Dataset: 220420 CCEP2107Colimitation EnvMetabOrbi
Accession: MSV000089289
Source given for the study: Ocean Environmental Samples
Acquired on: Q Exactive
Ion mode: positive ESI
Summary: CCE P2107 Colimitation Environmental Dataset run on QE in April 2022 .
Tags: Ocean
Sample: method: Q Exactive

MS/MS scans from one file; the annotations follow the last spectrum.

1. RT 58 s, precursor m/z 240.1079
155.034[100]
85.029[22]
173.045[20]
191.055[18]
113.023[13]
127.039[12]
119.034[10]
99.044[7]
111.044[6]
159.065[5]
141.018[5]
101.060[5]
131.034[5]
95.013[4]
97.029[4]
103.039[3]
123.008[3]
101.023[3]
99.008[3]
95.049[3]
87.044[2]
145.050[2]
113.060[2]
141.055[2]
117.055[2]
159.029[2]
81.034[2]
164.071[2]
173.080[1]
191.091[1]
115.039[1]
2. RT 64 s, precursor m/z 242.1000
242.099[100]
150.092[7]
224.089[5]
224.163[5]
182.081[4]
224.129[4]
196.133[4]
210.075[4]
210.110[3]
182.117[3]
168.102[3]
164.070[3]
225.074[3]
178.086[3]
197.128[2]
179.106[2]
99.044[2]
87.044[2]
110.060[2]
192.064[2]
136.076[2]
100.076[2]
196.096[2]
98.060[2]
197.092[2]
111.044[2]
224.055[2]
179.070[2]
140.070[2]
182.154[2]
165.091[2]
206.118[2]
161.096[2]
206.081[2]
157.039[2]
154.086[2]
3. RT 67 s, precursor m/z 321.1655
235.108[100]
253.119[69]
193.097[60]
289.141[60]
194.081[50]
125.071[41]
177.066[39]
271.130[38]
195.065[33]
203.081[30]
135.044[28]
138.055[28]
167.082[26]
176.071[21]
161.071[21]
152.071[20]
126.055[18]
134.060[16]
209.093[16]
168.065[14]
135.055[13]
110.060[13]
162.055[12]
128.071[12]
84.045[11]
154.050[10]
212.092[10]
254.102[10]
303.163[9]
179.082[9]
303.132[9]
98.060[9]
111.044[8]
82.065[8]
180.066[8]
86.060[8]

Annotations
1 (240.1079): Fragment formulas: 173.045 C7H9O5+, 155.034 C7H7O4+, 85.029 C4H5O2+. C8H18NO7+; most likely C8H14O7 as [M+NH4]+. No structure assigned. Estimated probability 0.99.
2 (242.1000): C9H17NNaO5+; most likely C9H17NO5 as [M+Na]+. No structure assigned. Class: Organooxygen compounds. This ion alone may not settle the call. Estimated probability 0.93.
3 (321.1655): C13H25N2O7+; most likely C13H24N2O7 as [M+H]+. No structure assigned.
